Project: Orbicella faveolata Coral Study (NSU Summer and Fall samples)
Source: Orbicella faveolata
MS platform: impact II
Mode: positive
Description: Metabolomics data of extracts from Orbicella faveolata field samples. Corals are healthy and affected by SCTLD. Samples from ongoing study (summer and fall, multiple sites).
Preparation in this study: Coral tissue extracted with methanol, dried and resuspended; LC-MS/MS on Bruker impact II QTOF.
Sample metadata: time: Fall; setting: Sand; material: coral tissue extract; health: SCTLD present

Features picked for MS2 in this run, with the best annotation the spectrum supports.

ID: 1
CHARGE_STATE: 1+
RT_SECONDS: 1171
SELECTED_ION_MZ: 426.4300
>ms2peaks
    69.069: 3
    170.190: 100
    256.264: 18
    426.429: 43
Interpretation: Ion formula C27H56NO2+; adduct and structure open. Confidence 0.94.
Structure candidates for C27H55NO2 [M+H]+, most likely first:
- heptadecan-9-yl 10-aminodecanoate, CCCCCCCCC(CCCCCCCC)OC(=O)CCCCCCCCCN, p=0.21
- nonadecan-10-yl 8-aminooctanoate, CCCCCCCCCC(CCCCCCCCC)OC(=O)CCCCCCCN, p=0.10
- pentyl 2-(didecylamino)acetate, CCCCCCCCCCN(CCCCCCCCCC)CC(=O)OCCCCC, p=0.04
- none of these, p=0.65
Fragment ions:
- m/z 170.190 C11H24N+
- m/z 256.264 C16H34NO+ (loss of C11H22O)
- m/z 426.429 C27H56NO2+ (precursor)

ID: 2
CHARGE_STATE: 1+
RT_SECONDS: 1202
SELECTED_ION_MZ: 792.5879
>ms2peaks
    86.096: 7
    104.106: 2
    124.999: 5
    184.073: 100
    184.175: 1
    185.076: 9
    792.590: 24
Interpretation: ether phosphatidylcholine; PC O-38:6; C46H82NO7P; [M+H]+. Sum composition; the individual chains are not resolved.
Fragment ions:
- m/z 86.096 C5H12N+
- m/z 124.999 C2H6O4P+
- m/z 792.590 C46H83NO7P+ (precursor)

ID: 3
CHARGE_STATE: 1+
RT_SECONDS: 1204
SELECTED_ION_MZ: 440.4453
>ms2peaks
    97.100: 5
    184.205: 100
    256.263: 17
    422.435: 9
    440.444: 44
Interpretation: Ion C28H58NO2+, likely [M+H]+ of C28H57NO2; structure open. Confidence 0.94.
Fragment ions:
- m/z 97.100 C7H13+
- m/z 184.205 C12H26N+
- m/z 256.263 C16H34NO+ (loss of C12H24O)
- m/z 422.435 C28H56NO+ (loss of H2O)
- m/z 440.444 C28H58NO2+ (precursor)

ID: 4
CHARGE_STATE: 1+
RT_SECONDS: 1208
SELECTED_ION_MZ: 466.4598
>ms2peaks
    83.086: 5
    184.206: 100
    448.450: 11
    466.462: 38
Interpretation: Ion C30H60NO2+, likely [M+H]+ of C30H59NO2; structure open. Class: Fatty Acyls. Confidence 0.95.
Fragment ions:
- m/z 83.086 C6H11+
- m/z 184.206 C12H26N+
- m/z 448.450 C30H58NO+ (loss of H2O)
- m/z 466.462 C30H60NO2+ (precursor)

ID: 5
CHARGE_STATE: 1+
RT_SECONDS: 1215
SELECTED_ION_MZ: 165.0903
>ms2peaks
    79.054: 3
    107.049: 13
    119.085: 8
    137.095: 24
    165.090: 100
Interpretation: Ion formula C10H13O2+; adduct and structure open. May be an in-source fragment. Confidence 1.00.
Fragment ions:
- m/z 79.054 C6H7+ (loss of C4H6O2)
- m/z 107.049 C7H7O+ (loss of C3H6O)
- m/z 119.085 C9H11+ (loss of CH2O2)
- m/z 137.095 C9H13O+ (loss of CO)
- m/z 165.090 C10H13O2+ (precursor)

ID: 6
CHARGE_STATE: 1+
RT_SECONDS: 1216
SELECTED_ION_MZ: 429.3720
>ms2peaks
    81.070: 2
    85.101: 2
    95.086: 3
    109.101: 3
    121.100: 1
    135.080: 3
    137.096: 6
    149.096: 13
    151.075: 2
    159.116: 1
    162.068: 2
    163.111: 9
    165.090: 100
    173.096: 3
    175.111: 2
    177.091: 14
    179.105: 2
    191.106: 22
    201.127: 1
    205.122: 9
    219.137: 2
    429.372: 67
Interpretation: Tentative composition C29H49O2+. Confidence 0.58.
Structure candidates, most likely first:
- Cc1c(C)c2c(c(C)c1O)C=CC(C)(CCCC(C)CCCC(C)CCCC(C)C)O2 as [M+H]+, p=0.30
- Tocopherylquinone, CC1=C(C)C(=O)C(CCC(C)(O)CCCC(C)CCCC(C)CCCC(C)C)=C(C)C1=O as [M+H-H2O]+, p=0.07
- none of these, p=0.63
Fragment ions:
- m/z 137.096 C9H13O+
- m/z 149.096 C10H13O+
- m/z 163.111 C11H15O+
- m/z 165.090 C10H13O2+
- m/z 177.091 C11H13O2+
- m/z 191.106 C12H15O2+
- m/z 205.122 C13H17O2+
- m/z 429.372 C29H49O2+ (precursor)

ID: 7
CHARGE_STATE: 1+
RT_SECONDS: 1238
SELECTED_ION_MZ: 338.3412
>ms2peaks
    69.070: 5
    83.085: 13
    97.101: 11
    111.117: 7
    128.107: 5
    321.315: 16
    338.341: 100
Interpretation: Ion C22H44NO+, likely [M+H]+ of C22H43NO; structure open. Confidence 0.95.
Fragment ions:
- m/z 69.070 C5H9+
- m/z 83.085 C6H11+
- m/z 97.101 C7H13+
- m/z 111.117 C8H15+
- m/z 128.107 C7H14NO+
- m/z 321.315 C22H41O+ (loss of NH3)
- m/z 338.341 C22H44NO+ (precursor)

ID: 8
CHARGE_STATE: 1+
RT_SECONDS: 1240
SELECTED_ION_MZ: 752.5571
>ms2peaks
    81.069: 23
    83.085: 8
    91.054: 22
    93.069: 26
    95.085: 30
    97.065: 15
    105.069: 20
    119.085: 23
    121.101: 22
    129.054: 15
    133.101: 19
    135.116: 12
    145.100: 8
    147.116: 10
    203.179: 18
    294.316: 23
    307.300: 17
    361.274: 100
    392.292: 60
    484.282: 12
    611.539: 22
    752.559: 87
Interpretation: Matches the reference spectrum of PE O-38:5: C43H78NO7P, ion [M+H]+. Sum composition; the individual chains are not resolved. Class: ether phosphatidylethanolamine.
Fragment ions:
- m/z 91.054 C7H7+
- m/z 93.069 C7H9+
- m/z 95.085 C7H11+
- m/z 97.065 C6H9O+
- m/z 105.069 C8H9+
- m/z 119.085 C9H11+
- m/z 121.101 C9H13+
- m/z 129.054 C6H9O3+
- m/z 133.101 C10H13+
- m/z 135.116 C10H15+
- m/z 145.100 C11H13+
- m/z 147.116 C11H15+
- m/z 203.179 C15H23+
- m/z 294.316 C20H40N+
- m/z 307.300 C21H39O+
- m/z 361.274 C23H37O3+
- m/z 752.559 C43H79NO7P+ (precursor)

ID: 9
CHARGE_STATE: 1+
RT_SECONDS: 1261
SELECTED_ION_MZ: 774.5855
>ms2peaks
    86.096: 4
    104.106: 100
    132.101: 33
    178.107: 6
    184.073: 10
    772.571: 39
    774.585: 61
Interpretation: Tentative composition C46H80NO8+.
Fragment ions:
- m/z 104.106 C5H14NO+
- m/z 132.101 C6H14NO2+
- m/z 178.107 C7H16NO4+
- m/z 774.585 C46H80NO8+ (precursor)

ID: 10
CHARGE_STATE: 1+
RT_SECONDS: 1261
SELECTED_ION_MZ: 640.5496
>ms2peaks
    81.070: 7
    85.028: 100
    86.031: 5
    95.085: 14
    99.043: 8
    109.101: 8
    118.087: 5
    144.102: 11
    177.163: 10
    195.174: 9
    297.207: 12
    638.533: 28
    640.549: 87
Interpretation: Precursor ion composition C38H74NO6+; no structure assigned.
Fragment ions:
- m/z 81.070 C6H9+
- m/z 85.028 C4H5O2+
- m/z 95.085 C7H11+
- m/z 99.043 C5H7O2+
- m/z 109.101 C8H13+
- m/z 177.163 C13H21+
- m/z 195.174 C13H23O+
- m/z 297.207 C20H27NO+•
- m/z 640.549 C38H74NO6+ (precursor)

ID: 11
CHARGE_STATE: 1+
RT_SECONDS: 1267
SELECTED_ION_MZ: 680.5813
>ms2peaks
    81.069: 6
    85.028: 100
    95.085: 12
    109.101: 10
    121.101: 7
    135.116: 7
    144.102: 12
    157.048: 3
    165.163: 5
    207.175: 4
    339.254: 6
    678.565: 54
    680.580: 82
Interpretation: Precursor ion composition C41H78NO6+; no structure assigned.
Fragment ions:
- m/z 81.069 C6H9+
- m/z 85.028 C4H5O2+
- m/z 95.085 C7H11+
- m/z 109.101 C8H13+
- m/z 121.101 C9H13+
- m/z 135.116 C10H15+
- m/z 165.163 C12H21+
- m/z 339.254 C20H35O4+
- m/z 680.580 C41H78NO6+ (precursor)

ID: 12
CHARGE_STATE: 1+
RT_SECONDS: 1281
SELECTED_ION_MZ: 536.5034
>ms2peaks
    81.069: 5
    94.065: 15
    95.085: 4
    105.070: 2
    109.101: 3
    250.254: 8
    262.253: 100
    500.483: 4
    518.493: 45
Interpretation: Ion C34H66NO3+, likely [M+H]+ of C34H65NO3; structure open. Confidence 0.93.
Fragment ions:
- m/z 81.069 C6H9+
- m/z 94.065 C6H8N+
- m/z 262.253 C18H32N+
- m/z 500.483 C34H62NO+ (loss of 2 H2O)
- m/z 518.493 C34H64NO2+ (loss of H2O)

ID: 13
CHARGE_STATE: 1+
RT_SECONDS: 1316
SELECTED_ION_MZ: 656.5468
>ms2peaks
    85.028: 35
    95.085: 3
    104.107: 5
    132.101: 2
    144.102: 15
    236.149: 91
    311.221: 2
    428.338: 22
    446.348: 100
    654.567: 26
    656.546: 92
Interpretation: DGTS 28:0, C38H73NO7, [M+H]+; DGTS or DGTA betaine lipid by its class-specific fragments. Sum composition; the individual chains are not resolved.
Fragment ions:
- m/z 85.028 C4H5O2+
- m/z 144.102 C7H14NO2+
- m/z 236.149 C10H22NO5+
- m/z 446.348 C24H48NO6+
- m/z 656.546 C38H74NO7+ (precursor)

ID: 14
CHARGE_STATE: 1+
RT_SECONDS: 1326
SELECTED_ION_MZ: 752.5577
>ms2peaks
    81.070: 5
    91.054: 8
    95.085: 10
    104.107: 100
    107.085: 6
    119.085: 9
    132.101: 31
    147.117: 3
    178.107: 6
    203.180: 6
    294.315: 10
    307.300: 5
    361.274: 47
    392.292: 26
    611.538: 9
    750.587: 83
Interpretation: Ion C43H79NO7P+, likely [M+H]+ of C43H78NO7P; structure open. Class: Glycerophospholipids. Confidence 0.97.
Fragment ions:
- m/z 81.070 C6H9+
- m/z 91.054 C7H7+
- m/z 95.085 C7H11+
- m/z 104.107 C5H14NO+
- m/z 107.085 C8H11+
- m/z 119.085 C9H11+
- m/z 132.101 C6H14NO2+
- m/z 178.107 C7H16NO4+
- m/z 203.180 C15H23+
- m/z 294.315 C20H40N+
- m/z 307.300 C21H39O+
- m/z 361.274 C23H37O3+
- m/z 611.538 C41H71O3+ (loss of C2H8NO4P)

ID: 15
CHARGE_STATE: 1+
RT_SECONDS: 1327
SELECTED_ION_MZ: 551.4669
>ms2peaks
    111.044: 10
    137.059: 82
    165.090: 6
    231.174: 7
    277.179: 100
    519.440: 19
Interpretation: The ion is best explained as C34H63O5+.
Fragment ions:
- m/z 111.044 C6H7O2+
- m/z 137.059 C8H9O2+
- m/z 165.090 C10H13O2+
- m/z 231.174 C16H23O+
- m/z 277.179 C17H25O3+
- m/z 519.440 C33H59O4+ (loss of CH4O)

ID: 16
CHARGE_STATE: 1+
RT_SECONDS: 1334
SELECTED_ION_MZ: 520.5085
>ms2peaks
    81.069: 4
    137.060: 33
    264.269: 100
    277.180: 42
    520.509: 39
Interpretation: Ion C34H66NO2+, likely [M+H-H2O]+ of C34H67NO3; structure open. Class: Sphingolipids. Confidence 0.99.
Fragment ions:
- m/z 81.069 C6H9+
- m/z 137.060 C8H9O2+
- m/z 264.269 C18H34N+
- m/z 520.509 C34H66NO2+ (precursor)

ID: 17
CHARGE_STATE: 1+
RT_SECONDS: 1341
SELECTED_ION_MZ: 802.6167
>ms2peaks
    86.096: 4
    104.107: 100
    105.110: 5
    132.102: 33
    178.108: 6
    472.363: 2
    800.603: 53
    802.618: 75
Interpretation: Ion C48H84NO8+, likely [M+H]+ of C48H83NO8; structure open. Class: Glycerolipids. Confidence 0.96.
Fragment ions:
- m/z 104.107 C5H14NO+
- m/z 132.102 C6H14NO2+
- m/z 802.618 C48H84NO8+ (precursor)

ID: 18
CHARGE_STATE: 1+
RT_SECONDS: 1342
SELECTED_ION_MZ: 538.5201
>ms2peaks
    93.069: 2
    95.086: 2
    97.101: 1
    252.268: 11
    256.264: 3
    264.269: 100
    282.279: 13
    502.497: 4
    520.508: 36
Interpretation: ceramide; Cer 18:1;O2/16:0; C34H67NO3; [M+H]+. Double-bond positions are not determined.
Fragment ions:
- m/z 252.268 C17H34N+
- m/z 264.269 C18H34N+
- m/z 282.279 C18H36NO+
- m/z 502.497 C34H64NO+ (loss of 2 H2O)
- m/z 520.508 C34H66NO2+ (loss of H2O)

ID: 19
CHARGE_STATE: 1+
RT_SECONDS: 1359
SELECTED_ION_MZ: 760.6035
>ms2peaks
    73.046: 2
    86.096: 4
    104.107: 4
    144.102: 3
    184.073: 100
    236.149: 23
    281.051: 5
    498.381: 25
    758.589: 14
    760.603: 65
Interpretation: DGTS 36:4, C46H81NO7, [M+H]+; DGTS or DGTA betaine lipid by its class-specific fragments.
Fragment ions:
- m/z 236.149 C10H22NO5+
- m/z 760.603 C46H82NO7+ (precursor)

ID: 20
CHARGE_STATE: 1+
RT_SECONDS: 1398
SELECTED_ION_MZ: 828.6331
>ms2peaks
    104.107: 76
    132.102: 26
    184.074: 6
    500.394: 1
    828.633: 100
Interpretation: Tentative composition C50H86NO8+.
Fragment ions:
- m/z 104.107 C5H14NO+
- m/z 132.102 C6H14NO2+
- m/z 828.633 C50H86NO8+ (precursor)

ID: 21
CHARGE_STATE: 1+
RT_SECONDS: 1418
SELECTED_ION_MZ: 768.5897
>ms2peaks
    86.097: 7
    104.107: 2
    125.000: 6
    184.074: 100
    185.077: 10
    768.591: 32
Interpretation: Lipid: PC O-36:4 (C44H82NO7P, [M+H]+). Only the total of carbons and double bonds is known.
Fragment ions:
- m/z 86.097 C5H12N+
- m/z 125.000 C2H6O4P+
- m/z 768.591 C44H83NO7P+ (precursor)

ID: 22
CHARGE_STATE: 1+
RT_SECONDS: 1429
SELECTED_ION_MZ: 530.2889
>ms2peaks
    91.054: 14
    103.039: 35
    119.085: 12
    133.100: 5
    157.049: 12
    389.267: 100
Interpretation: Ion formula C26H45NO8P+; adduct and structure open. Class: Glycerophospholipids. Confidence 0.98.
Fragment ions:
- m/z 91.054 C7H7+
- m/z 103.039 C4H7O3+
- m/z 119.085 C9H11+
- m/z 133.100 C10H13+
- m/z 157.049 C7H9O4+
- m/z 389.267 C24H37O4+ (loss of C2H8NO4P)
